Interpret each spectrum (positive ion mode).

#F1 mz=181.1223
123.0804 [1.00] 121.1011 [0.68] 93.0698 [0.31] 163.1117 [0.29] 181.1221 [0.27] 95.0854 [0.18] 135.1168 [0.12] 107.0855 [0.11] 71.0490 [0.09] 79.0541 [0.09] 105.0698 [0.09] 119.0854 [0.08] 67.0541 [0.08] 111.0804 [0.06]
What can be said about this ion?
Composition C11H17O2+; not identified further. RT 5.6 min.
Peak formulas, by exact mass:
  67.0541: C5H7+ (C6H10O2 lost)
  71.0490: C4H7O+ (C7H10O lost)
  79.0541: C6H7+ (C5H10O2 lost)
  93.0698: C7H9+ (C4H8O2 lost)
  95.0854: C7H11+ (C4H6O2 lost)
  105.0698: C8H9+ (C3H8O2 lost)
  107.0855: C8H11+ (C3H6O2 lost)
  111.0804: C7H11O+ (C4H6O lost)
  119.0854: C9H11+ (C2H6O2 lost)
  121.1011: C9H13+ (C2H4O2 lost)
  123.0804: C8H11O+ (C3H6O lost)
  135.1168: C10H15+ (CH2O2 lost)
  163.1117: C11H15O+ (H2O lost)
  181.1221: C11H17O2+ (precursor)

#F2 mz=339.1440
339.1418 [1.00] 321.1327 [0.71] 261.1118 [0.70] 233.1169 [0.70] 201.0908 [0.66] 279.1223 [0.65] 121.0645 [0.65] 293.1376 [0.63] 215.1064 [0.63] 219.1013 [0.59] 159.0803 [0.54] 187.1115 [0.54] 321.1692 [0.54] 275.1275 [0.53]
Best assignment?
Likely formula C17H22O7 ([M+H]+, ion C17H23O7+). RT 5.7 min.
Peak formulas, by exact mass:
  121.0645: C8H9O+
  159.0803: C11H11O+ (C6H12O6 lost)
  187.1115: C13H15O+ (C4H8O6 lost)
  201.0908: C13H13O2+ (C4H10O5 lost)
  215.1064: C14H15O2+ (C3H8O5 lost)
  219.1013: C13H15O3+ (C4H8O4 lost)
  233.1169: C14H17O3+ (C3H6O4 lost)
  261.1118: C15H17O4+ (C2H6O3 lost)
  275.1275: C16H19O4+ (CH2O2 + H2O lost)
  279.1223: C15H19O5+ (C2H4O2 lost)
  293.1376: C16H21O5+ (CH2O2 lost)
  321.1327: C17H21O6+ (H2O lost)
  339.1418: C17H23O7+ (precursor)

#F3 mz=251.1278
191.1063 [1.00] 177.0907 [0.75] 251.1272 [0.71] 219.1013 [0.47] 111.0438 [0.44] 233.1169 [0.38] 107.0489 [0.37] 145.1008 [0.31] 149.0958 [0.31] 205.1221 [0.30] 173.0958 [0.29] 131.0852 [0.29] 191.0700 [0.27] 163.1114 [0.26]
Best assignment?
Composition C14H19O4+; not identified further. RT 5.6 min.
Peak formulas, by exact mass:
  107.0489: C7H7O+ (C7H12O3 lost)
  111.0438: C6H7O2+ (C8H12O2 lost)
  131.0852: C10H11+ (C4H8O4 lost)
  145.1008: C11H13+ (C3H6O4 lost)
  149.0958: C10H13O+ (C4H6O3 lost)
  163.1114: C11H15O+ (C3H4O3 lost)
  173.0958: C12H13O+ (C2H6O3 lost)
  177.0907: C11H13O2+ (C3H6O2 lost)
  191.0700: C11H11O3+ (C3H8O lost)
  191.1063: C12H15O2+ (C2H4O2 lost)
  205.1221: C13H17O2+ (CH2O2 lost)
  219.1013: C13H15O3+ (CH4O lost)
  233.1169: C14H17O3+ (H2O lost)
  251.1272: C14H19O4+ (precursor)

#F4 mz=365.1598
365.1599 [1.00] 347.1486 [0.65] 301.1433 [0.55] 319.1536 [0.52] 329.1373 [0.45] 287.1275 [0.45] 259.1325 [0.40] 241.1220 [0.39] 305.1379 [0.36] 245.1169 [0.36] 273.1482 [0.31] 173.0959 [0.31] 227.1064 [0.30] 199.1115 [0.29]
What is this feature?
Composition C19H25O7+; not identified further. RT 5.6 min.
Peak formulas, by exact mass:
  173.0959: C12H13O+ (C7H12O6 lost)
  199.1115: C14H15O+ (C5H10O6 lost)
  227.1064: C15H15O2+ (C4H10O5 lost)
  241.1220: C16H17O2+ (C3H8O5 lost)
  245.1169: C15H17O3+ (C4H8O4 lost)
  259.1325: C16H19O3+ (C3H6O4 lost)
  273.1482: C17H21O3+ (C2H4O4 lost)
  287.1275: C17H19O4+ (C2H6O3 lost)
  301.1433: C18H21O4+ (CH2O2 + H2O lost)
  305.1379: C17H21O5+ (C2H4O2 lost)
  319.1536: C18H23O5+ (CH2O2 lost)
  329.1373: C19H21O5+ (2 H2O lost)
  347.1486: C19H23O6+ (H2O lost)
  365.1599: C19H25O7+ (precursor)

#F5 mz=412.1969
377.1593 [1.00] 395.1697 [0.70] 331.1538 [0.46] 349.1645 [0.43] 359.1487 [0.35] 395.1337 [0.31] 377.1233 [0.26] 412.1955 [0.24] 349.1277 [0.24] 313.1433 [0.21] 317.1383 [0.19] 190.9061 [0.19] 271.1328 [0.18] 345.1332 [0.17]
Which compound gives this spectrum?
Likely formula C20H26O8 ([M+NH4]+, ion C20H30NO8+). RT 5.6 min.
Peak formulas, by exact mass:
  271.1328: C17H19O3+ (C3H11NO5 lost)
  313.1433: C19H21O4+ (CH9NO4 lost)
  317.1383: C18H21O5+ (C2H9NO3 lost)
  331.1538: C19H23O5+ (CH7NO3 lost)
  345.1332: C19H21O6+ (CH9NO2 lost)
  349.1277: C18H21O7+ (C2H9NO lost)
  349.1645: C19H25O6+ (CH5NO2 lost)
  359.1487: C20H23O6+ (2 H2O + NH3 lost)
  377.1593: C20H25O7+ (H2O + NH3 lost)
  395.1697: C20H27O8+ (NH3 lost)
  412.1955: C20H30NO8+ (precursor)

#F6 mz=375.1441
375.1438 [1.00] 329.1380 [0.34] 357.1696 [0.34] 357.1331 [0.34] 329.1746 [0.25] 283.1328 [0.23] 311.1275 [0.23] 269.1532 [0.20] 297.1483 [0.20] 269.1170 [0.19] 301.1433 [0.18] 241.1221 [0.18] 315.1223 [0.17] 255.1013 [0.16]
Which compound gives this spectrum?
Composition C20H23O7+; not identified further. RT 5.7 min.
Peak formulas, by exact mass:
  241.1221: C16H17O2+ (C4H6O5 lost)
  255.1013: C16H15O3+ (C4H8O4 lost)
  269.1170: C17H17O3+ (C3H6O4 lost)
  269.1532: C18H21O2+ (C2H2O5 lost)
  283.1328: C18H19O3+ (C2H4O4 lost)
  297.1483: C19H21O3+ (CH2O4 lost)
  301.1433: C18H21O4+ (C2H2O3 lost)
  311.1275: C19H19O4+ (CH2O2 + H2O lost)
  315.1223: C18H19O5+ (C2H4O2 lost)
  329.1380: C19H21O5+ (CH2O2 lost)
  357.1331: C20H21O6+ (H2O lost)
  375.1438: C20H23O7+ (precursor)

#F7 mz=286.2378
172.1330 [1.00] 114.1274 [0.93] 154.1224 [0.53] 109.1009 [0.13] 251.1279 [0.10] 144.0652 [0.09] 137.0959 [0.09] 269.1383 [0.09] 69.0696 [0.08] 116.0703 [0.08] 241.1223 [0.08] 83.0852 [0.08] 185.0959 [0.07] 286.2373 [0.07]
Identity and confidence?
Composition C16H32NO3+; not identified further. RT 5.6 min.
Peak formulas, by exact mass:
  69.0696: C5H9+
  83.0852: C6H11+
  109.1009: C8H13+ (C8H19NO3 lost)
  114.1274: C7H16N+ (C9H16O3 lost)
  116.0703: C5H10NO2+ (C11H22O lost)
  137.0959: C9H13O+ (C7H19NO2 lost)
  144.0652: C6H10NO3+ (C10H22 lost)
  154.1224: C9H16NO+ (C7H16O2 lost)
  172.1330: C9H18NO2+ (C7H14O lost)
  286.2373: C16H32NO3+ (precursor)

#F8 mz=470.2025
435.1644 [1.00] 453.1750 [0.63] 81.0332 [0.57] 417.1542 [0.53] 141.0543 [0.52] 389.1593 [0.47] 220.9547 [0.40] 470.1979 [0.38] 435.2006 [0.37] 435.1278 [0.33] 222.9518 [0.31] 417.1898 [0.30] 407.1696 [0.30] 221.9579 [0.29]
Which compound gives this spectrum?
Likely formula C22H28O10 ([M+NH4]+, ion C22H32NO10+). RT 5.6 min.
Peak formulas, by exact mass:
  81.0332: C5H5O+
  141.0543: C7H9O3+
  389.1593: C21H25O7+ (CH7NO3 lost)
  407.1696: C21H27O8+ (CH5NO2 lost)
  417.1542: C22H25O8+ (2 H2O + NH3 lost)
  435.1644: C22H27O9+ (H2O + NH3 lost)
  453.1750: C22H29O10+ (NH3 lost)
  470.1979: C22H32NO10+ (precursor)

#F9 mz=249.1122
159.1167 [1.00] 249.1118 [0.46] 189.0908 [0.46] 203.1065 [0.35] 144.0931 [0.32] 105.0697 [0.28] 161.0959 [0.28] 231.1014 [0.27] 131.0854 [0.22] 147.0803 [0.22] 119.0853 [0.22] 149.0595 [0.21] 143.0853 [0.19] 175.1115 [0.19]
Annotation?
Composition C14H17O4+; not identified further. RT 5.6 min.
Peak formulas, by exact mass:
  105.0697: C8H9+ (C6H8O4 lost)
  119.0853: C9H11+ (C5H6O4 lost)
  131.0854: C10H11+ (C4H6O4 lost)
  143.0853: C11H11+ (C3H6O4 lost)
  144.0931: C11H12+•
  147.0803: C10H11O+ (C4H6O3 lost)
  149.0595: C9H9O2+ (C5H8O2 lost)
  159.1167: C12H15+ (C2H2O4 lost)
  161.0959: C11H13O+ (C3H4O3 lost)
  175.1115: C12H15O+ (C2H2O3 lost)
  189.0908: C12H13O2+ (C2H4O2 lost)
  203.1065: C13H15O2+ (CH2O2 lost)
  231.1014: C14H15O3+ (H2O lost)
  249.1118: C14H17O4+ (precursor)

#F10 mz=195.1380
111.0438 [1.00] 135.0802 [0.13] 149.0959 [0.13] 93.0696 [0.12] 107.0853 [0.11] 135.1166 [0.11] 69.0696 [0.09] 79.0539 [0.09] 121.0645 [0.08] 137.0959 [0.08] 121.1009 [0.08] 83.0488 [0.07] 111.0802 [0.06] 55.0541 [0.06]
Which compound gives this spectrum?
Composition C12H19O2+; not identified further. RT 5.7 min.
Peak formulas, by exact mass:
  55.0541: C4H7+ (C8H12O2 lost)
  69.0696: C5H9+ (C7H10O2 lost)
  79.0539: C6H7+ (C6H12O2 lost)
  83.0488: C5H7O+ (C7H12O lost)
  93.0696: C7H9+ (C5H10O2 lost)
  107.0853: C8H11+ (C4H8O2 lost)
  111.0438: C6H7O2+ (C6H12 lost)
  111.0802: C7H11O+ (C5H8O lost)
  121.0645: C8H9O+ (C4H10O lost)
  121.1009: C9H13+ (C3H6O2 lost)
  135.0802: C9H11O+ (C3H8O lost)
  135.1166: C10H15+ (C2H4O2 lost)
  137.0959: C9H13O+ (C3H6O lost)
  149.0959: C10H13O+ (C2H6O lost)

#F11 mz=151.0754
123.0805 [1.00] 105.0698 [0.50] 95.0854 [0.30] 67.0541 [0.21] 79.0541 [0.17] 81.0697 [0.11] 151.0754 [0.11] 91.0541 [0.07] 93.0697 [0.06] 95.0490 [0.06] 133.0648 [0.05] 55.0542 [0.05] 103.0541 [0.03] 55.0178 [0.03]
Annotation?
Composition C9H11O2+; not identified further. RT 5.7 min.
Peak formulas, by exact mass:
  55.0542: C4H7+ (C5H4O2 lost)
  67.0541: C5H7+ (C4H4O2 lost)
  79.0541: C6H7+ (C3H4O2 lost)
  81.0697: C6H9+ (C3H2O2 lost)
  91.0541: C7H7+ (C2H4O2 lost)
  93.0697: C7H9+ (C2H2O2 lost)
  95.0490: C6H7O+ (C3H4O lost)
  95.0854: C7H11+ (C2O2 lost)
  105.0698: C8H9+ (CH2O2 lost)
  123.0805: C8H11O+ (CO lost)
  133.0648: C9H9O+ (H2O lost)
  151.0754: C9H11O2+ (precursor)

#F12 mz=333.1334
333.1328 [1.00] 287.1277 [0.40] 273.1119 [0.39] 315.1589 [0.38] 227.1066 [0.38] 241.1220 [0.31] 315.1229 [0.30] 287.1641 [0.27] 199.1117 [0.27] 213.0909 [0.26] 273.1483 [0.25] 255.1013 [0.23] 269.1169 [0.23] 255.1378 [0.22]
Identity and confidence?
Composition C18H21O6+; not identified further. RT 5.6 min.
Peak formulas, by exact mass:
  199.1117: C14H15O+ (C4H6O5 lost)
  213.0909: C14H13O2+ (C4H8O4 lost)
  227.1066: C15H15O2+ (C3H6O4 lost)
  241.1220: C16H17O2+ (C2H4O4 lost)
  255.1013: C16H15O3+ (C2H6O3 lost)
  255.1378: C17H19O2+ (CH2O4 lost)
  269.1169: C17H17O3+ (CH2O2 + H2O lost)
  273.1119: C16H17O4+ (C2H4O2 lost)
  287.1277: C17H19O4+ (CH2O2 lost)
  315.1229: C18H19O5+ (H2O lost)
  333.1328: C18H21O6+ (precursor)

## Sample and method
Acquired on: Orbitrap Fusion Lumos
Run details: method: positive mode, MS2, Orbitrap Fusion Lumos; material: algal extract mixed with marine dissolved organic matter
Data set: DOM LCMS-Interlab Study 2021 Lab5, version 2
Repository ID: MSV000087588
